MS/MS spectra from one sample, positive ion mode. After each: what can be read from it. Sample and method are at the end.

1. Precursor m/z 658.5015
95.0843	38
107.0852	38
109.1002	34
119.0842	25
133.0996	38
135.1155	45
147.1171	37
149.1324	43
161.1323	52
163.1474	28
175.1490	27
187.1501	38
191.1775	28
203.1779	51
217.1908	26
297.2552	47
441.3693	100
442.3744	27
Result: Likely formula C40H64O6 ([M+NH4]+, ion C40H68NO6+). (p = 0.90). Retention 1007 s.
Fragment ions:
  95.0843 = C7H11+
  107.0852 = C8H11+
  109.1002 = C8H13+
  119.0842 = C9H11+
  135.1155 = C10H15+
  147.1171 = C11H15+
  163.1474 = C12H19+
  191.1775 = C14H23+
  203.1779 = C15H23+
  297.2552 = C22H33+
  441.3693 = C30H49O2+

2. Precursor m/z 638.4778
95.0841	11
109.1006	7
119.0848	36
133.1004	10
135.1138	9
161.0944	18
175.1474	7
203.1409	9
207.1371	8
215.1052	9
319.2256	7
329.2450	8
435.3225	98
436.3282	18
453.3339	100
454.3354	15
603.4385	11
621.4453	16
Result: Likely formula C40H60O5 ([M+NH4]+, ion C40H64NO5+). (p = 0.99). Retention 1033 s.
Fragment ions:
  95.0841 = C7H11+
  109.1006 = C8H13+
  119.0848 = C9H11+
  161.0944 = C11H13O+
  175.1474 = C13H19+
  203.1409 = C14H19O+
  207.1371 = C13H19O2+
  215.1052 = C14H15O2+
  319.2256 = C20H31O3+
  329.2450 = C22H33O2+
  435.3225 = C30H43O2+
  453.3339 = C30H45O3+
  603.4385 = C40H59O4+
  621.4453 = C40H61O5+

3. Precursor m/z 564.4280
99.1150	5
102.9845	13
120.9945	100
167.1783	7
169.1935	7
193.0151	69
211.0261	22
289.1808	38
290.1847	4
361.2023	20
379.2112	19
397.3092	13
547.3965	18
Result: Likely formula C30H58O6S ([M+NH4]+, ion C30H62NO6S+). Class: Carboxylic acids and derivatives. (p = 0.96). Retention 1025 s.
Fragment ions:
  102.9845 = C3H3O2S+
  120.9945 = C3H5O3S+
  167.1783 = C12H23+
  169.1935 = C12H25+
  193.0151 = C6H9O5S+
  211.0261 = C6H11O6S+
  289.1808 = C15H29O3S+
  379.2112 = C18H35O6S+
Possible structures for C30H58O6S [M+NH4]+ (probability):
  Propanoic acid, 3,3'-sulfonylbis-, didodecyl ester, CCCCCCCCCCCCOC(=O)CCS(=O)(=O)CCC(=O)OCCCCCCCCCCCC (50%)
  CC(C)CCCCCCCCCOC(=O)CCS(=O)(=O)CCC(=O)OCCCCCCCCCC(C)C (in silico) (4%)
  something else (46%)

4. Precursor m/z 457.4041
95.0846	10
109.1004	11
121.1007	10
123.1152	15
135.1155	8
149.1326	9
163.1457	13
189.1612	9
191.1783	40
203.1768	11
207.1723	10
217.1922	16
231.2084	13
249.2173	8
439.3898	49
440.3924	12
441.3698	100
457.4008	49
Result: The ion is C31H53O2+. Class: Prenol lipids. (p = 0.99). Retention 935 s.
Fragment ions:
  95.0846 = C7H11+
  109.1004 = C8H13+
  135.1155 = C10H15+
  191.1783 = C14H23+
  207.1723 = C14H23O+
  231.2084 = C17H27+
  439.3898 = C31H51O+
  441.3698 = C30H49O2+
  457.4008 = precursor

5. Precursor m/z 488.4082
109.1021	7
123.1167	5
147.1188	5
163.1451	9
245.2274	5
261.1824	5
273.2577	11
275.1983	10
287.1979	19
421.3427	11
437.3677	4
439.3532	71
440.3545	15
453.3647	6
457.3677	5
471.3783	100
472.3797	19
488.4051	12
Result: Likely formula C31H50O3 ([M+NH4]+, ion C31H54NO3+). (p = 0.89). Retention 973 s.
Fragment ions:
  123.1167 = C9H15+
  261.1824 = C17H25O2+
  273.2577 = C20H33+
  275.1983 = C18H27O2+
  287.1979 = C19H27O2+
  421.3427 = C30H45O+
  439.3532 = C30H47O2+
  457.3677 = C30H49O3+
  471.3783 = C31H51O3+
  488.4051 = precursor

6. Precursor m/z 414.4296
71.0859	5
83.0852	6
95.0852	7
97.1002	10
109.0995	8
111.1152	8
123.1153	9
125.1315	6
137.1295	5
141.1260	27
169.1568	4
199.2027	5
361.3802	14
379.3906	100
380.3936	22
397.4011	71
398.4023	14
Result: Likely formula C26H52O2 ([M+NH4]+, ion C26H56NO2+). (p = 0.97). Retention 966 s.
Fragment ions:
  71.0859 = C5H11+
  83.0852 = C6H11+
  95.0852 = C7H11+
  97.1002 = C7H13+
  123.1153 = C9H15+
  125.1315 = C9H17+
  141.1260 = C9H17O+
  361.3802 = C26H49+
  379.3906 = C26H51O+
  397.4011 = C26H53O2+

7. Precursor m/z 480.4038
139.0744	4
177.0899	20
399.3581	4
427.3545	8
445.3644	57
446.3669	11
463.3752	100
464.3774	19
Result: The ion is C29H54NO4+. (p = 1.00). Retention 973 s.
Fragment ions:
  139.0744 = C8H11O2+
  177.0899 = C11H13O2+
  399.3581 = C28H47O+
  427.3545 = C29H47O2+
  445.3644 = C29H49O3+
  463.3752 = C29H51O4+

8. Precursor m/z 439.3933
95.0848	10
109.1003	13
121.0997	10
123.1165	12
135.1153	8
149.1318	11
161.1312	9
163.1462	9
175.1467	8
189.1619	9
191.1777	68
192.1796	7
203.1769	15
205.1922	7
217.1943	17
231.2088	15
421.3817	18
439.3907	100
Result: The ion is C31H51O+. (p = 1.00) Possibly an in-source product of scan 4. Retention 935 s.
Fragment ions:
  95.0848 = C7H11+
  109.1003 = C8H13+
  123.1165 = C9H15+
  135.1153 = C10H15+
  175.1467 = C13H19+
  189.1619 = C14H21+
  191.1777 = C14H23+
  217.1943 = C16H25+
  231.2088 = C17H27+
  421.3817 = C31H49+
  439.3907 = precursor

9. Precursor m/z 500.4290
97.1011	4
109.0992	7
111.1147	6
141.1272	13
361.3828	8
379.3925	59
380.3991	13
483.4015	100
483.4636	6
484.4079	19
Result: Likely formula C29H54O5 ([M+NH4]+, ion C29H58NO5+). (p = 0.93). Retention 1005 s.
Fragment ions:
  97.1011 = C7H13+
  141.1272 = C9H17O+
  361.3828 = C26H49+
  379.3925 = C26H51O+
  483.4015 = C29H55O5+

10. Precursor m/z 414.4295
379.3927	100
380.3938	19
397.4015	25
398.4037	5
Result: Likely formula C26H52O2 ([M+NH4]+, ion C26H56NO2+). Class: Fatty Acyls. (p = 0.98). Retention 1040 s.
Fragment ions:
  379.3927 = C26H51O+
  397.4015 = C26H53O2+

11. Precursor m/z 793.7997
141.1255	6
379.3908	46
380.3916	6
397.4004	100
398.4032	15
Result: The ion is C52H105O4+. Class: Fatty Acyls. (p = 0.94). Retention 969 s.
Fragment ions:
  379.3908 = C26H51O+
  397.4004 = C26H53O2+

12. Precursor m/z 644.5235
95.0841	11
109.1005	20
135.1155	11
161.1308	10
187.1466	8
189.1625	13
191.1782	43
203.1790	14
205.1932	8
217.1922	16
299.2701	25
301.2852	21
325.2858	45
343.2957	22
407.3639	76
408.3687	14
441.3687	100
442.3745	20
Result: Likely formula C40H66O5 ([M+NH4]+, ion C40H70NO5+). Class: Prenol lipids. (p = 0.99). Retention 985 s.
Fragment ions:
  95.0841 = C7H11+
  109.1005 = C8H13+
  135.1155 = C10H15+
  187.1466 = C14H19+
  189.1625 = C14H21+
  191.1782 = C14H23+
  203.1790 = C15H23+
  205.1932 = C15H25+
  299.2701 = C22H35+
  325.2858 = C24H37+
  407.3639 = C30H47+
  441.3687 = C30H49O2+

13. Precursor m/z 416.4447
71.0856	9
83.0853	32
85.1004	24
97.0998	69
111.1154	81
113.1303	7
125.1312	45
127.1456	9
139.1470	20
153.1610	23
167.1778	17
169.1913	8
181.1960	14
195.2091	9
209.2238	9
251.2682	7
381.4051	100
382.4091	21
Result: Likely formula C26H54O2 ([M+NH4]+, ion C26H58NO2+). (p = 0.95). Retention 954 s.
Fragment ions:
  71.0856 = C5H11+
  83.0853 = C6H11+
  85.1004 = C6H13+
  97.0998 = C7H13+
  111.1154 = C8H15+
  125.1312 = C9H17+
  139.1470 = C10H19+
  167.1778 = C12H23+
  195.2091 = C14H27+
  381.4051 = C26H53O+

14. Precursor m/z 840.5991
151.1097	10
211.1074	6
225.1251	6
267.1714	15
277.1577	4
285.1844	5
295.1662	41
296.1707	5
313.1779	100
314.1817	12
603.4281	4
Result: No annotation. Retention 1038 s.

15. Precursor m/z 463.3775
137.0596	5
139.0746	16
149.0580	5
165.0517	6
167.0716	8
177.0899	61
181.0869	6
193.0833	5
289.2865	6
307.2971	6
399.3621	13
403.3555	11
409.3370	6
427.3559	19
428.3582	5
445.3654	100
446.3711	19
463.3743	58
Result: Likely formula C29H50O4 ([M+H]+, ion C29H51O4+). (p = 0.84). Retention 939 s.
Fragment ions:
  137.0596 = C8H9O2+
  139.0746 = C8H11O2+
  177.0899 = C11H13O2+
  289.2865 = C21H37+
  307.2971 = C21H39O+
  399.3621 = C28H47O+
  403.3555 = C27H47O2+
  427.3559 = C29H47O2+
  445.3654 = C29H49O3+
  463.3743 = precursor
Possible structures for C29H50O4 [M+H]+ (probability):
  CC1=C(C)C(=O)C2(CCC(C)(O)CCCC(C)CCCC(C)CCCC(C)C)OC2(C)C1=O (12%)
  Alpha-Tocospiro A, CC(=O)C1(O)C(C)=C(C)C(=O)C12CCC(C)(CCCC(C)CCCC(C)CCCC(C)C)O2 (11%)
  CC1=C(CCC(C)(O)CCCC(C)CCCC(C)CCCC(C)C)C(=O)C2(C)OC2(C)C1=O (11%)
  CC(=O)C12OC(C)(CCCC(C)CCCC(C)CCCC(C)C)CCC1(O)C(=O)C(C)=C2C (5%)
  CC1=C2CCC(C)(CCCC(C)CCCC(C)CCCC(C)C)OC23OC3(C)C(C)(O)C1=O (3%)
  something else (58%)

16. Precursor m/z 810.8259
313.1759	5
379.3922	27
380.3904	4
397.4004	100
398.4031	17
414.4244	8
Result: Likely formula C26H52O2 ([2M+NH4]+, ion C52H108NO4+). Class: Fatty Acyls. This ion alone may not settle the call. (p = 0.91). Retention 985 s.
Fragment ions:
  379.3922 = C26H51O+
  397.4004 = C26H53O2+

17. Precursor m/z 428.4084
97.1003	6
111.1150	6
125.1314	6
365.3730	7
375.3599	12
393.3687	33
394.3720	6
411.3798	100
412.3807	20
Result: The ion is C26H54NO3+. (p = 0.98). Retention 923 s.
Fragment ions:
  97.1003 = C7H13+
  125.1314 = C9H17+
  375.3599 = C26H47O+
  393.3687 = C26H49O2+
  411.3798 = C26H51O3+

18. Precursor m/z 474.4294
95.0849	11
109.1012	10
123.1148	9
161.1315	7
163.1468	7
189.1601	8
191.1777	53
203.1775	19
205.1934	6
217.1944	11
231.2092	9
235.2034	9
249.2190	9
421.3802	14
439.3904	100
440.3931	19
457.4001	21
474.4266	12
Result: The ion is C31H56NO2+. (p = 1.00). Retention 934 s.
Fragment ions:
  95.0849 = C7H11+
  109.1012 = C8H13+
  163.1468 = C12H19+
  191.1777 = C14H23+
  203.1775 = C15H23+
  205.1934 = C15H25+
  217.1944 = C16H25+
  231.2092 = C17H27+
  235.2034 = C16H27O+
  249.2190 = C17H29O+
  421.3802 = C31H49+
  439.3904 = C31H51O+
  457.4001 = C31H53O2+
  474.4266 = precursor

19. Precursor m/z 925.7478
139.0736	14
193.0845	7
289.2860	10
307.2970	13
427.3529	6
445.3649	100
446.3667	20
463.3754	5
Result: The ion is C58H101O8+. (p = 0.90). Retention 939 s.
Fragment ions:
  193.0845 = C11H13O3+
  289.2860 = C21H37+
  307.2970 = C21H39O+
  427.3529 = C29H47O2+
  445.3649 = C29H49O3+
  463.3754 = C29H51O4+

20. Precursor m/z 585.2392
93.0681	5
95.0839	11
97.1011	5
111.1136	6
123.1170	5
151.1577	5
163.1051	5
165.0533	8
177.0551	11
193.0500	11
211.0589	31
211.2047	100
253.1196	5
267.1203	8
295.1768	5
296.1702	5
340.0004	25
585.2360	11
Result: No annotation. Retention 934 s.

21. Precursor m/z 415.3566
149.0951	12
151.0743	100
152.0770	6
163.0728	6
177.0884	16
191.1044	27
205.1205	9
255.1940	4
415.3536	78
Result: The ion is C28H47O2+. (p = 0.99). Retention 938 s.
Fragment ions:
  149.0951 = C10H13O+
  151.0743 = C9H11O2+
  205.1205 = C13H17O2+
  415.3536 = precursor
Possible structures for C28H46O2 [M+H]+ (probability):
  CC(C)=CCCC(C)CCCC(C)CCCC1(C)CCc2cc(O)c(C)c(C)c2O1 (15%)
  CC(C)=CCCC(C)CCCC(C)CCCC1(C)CCc2c(C)c(O)cc(C)c2O1 (7%)
  something else (78%)

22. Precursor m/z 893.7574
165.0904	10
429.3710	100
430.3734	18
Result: The ion is C58H101O6+. (p = 0.97). Retention 992 s.
Fragment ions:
  165.0904 = C10H13O2+
  429.3710 = C29H49O2+

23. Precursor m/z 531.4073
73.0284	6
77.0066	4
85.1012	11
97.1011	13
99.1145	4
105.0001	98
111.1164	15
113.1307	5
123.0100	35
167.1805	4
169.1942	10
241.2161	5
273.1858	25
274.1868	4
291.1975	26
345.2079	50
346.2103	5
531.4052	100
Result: Level 2: C30H58O5S | [M+H]+ | O(CCCCCCC(O)CCCCC)C(=O)CCSCCC(=O)OCCCCCCCCCCCC Chain isomers are possible. Compound class: Organic acids and derivatives / Carboxylic acids and derivatives. Retention 1004 s.
Fragment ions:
  73.0284 = C3H5O2+
  85.1012 = C6H13+
  97.1011 = C7H13+
  105.0001 = C3H5O2S+
  111.1164 = C8H15+
  123.0100 = C3H7O3S+
  169.1942 = C12H25+
  241.2161 = C15H29O2+
  273.1858 = C15H29O2S+
  291.1975 = C15H31O3S+
  345.2079 = C18H33O4S+
  531.4052 = precursor

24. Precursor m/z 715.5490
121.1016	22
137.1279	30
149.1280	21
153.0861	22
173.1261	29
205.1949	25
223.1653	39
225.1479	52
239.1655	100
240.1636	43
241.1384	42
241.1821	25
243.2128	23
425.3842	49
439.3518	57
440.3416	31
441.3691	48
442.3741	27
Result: Unassigned. Retention 963 s.

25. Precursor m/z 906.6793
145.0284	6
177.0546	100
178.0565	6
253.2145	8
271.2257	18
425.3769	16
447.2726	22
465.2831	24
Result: Not annotated. Retention 1016 s.

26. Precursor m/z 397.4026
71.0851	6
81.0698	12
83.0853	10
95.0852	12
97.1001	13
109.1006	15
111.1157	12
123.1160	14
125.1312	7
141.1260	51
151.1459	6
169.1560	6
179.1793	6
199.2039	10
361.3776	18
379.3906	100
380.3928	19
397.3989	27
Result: The ion is C26H53O2+. Class: Fatty Acyls. (p = 0.99). Retention 966 s.
Fragment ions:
  71.0851 = C5H11+
  81.0698 = C6H9+
  83.0853 = C6H11+
  95.0852 = C7H11+
  97.1001 = C7H13+
  109.1006 = C8H13+
  111.1157 = C8H15+
  123.1160 = C9H15+
  125.1312 = C9H17+
  141.1260 = C9H17O+
  179.1793 = C13H23+
  199.2039 = C13H27O+
  379.3906 = C26H51O+
  397.3989 = precursor

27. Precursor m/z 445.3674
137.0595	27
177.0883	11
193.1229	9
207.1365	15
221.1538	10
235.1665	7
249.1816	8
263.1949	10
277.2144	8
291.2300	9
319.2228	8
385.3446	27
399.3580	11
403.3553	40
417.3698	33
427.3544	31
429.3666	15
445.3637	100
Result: The ion is C29H49O3+. Class: Prenol lipids. (p = 0.97). Retention 930 s.
Fragment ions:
  137.0595 = C8H9O2+
  207.1365 = C13H19O2+
  221.1538 = C14H21O2+
  277.2144 = C18H29O2+
  291.2300 = C19H31O2+
  385.3446 = C27H45O+
  399.3580 = C28H47O+
  403.3553 = C27H47O2+
  417.3698 = C28H49O2+
  427.3544 = C29H47O2+
  445.3637 = precursor
Possible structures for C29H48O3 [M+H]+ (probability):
  CC(=O)Oc1cc(C)c2c(c1)CCC(C)(CCCC(C)CCCC(C)CCCC(C)C)O2 (17%)
  CC(=CCC1=C(C)C(=O)C2(C)OC2(C)C1=O)CCCC(C)CCCC(C)CCCC(C)C (5%)
  Cc1c(C)c2c(c(C)c1O)CC(=O)C(C)(CCCC(C)CCCC(C)CCCC(C)C)O2 (3%)
  something else (75%)

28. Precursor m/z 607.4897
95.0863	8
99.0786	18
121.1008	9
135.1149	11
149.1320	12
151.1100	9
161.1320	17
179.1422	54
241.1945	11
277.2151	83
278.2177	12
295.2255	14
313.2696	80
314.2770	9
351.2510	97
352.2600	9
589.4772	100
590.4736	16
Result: Best ion formula, uncertain: C37H67O6+. Retention 1039 s.
Fragment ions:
  179.1422 = C12H19O+
  241.1945 = C18H25+
  277.2151 = C18H29O2+
  295.2255 = C18H31O3+
  351.2510 = C21H35O4+
  589.4772 = C37H65O5+

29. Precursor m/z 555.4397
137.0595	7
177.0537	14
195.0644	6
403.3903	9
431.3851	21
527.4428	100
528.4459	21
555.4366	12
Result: Formula only (level 4): C36H58O4, [M+H]+. Retention 991 s.
Fragment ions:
  137.0595 = C8H9O2+
  177.0537 = C10H9O3+
  195.0644 = C10H11O4+
  403.3903 = C28H51O+
  431.3851 = C29H51O2+
  527.4428 = C35H59O3+
  555.4366 = precursor

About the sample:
Organism or sample type: Euphorbia myrsinites
Acquired on: Maxis II q-TOF
Preparation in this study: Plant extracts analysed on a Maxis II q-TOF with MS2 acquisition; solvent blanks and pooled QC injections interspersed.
Study: Various plant parts
MassIVE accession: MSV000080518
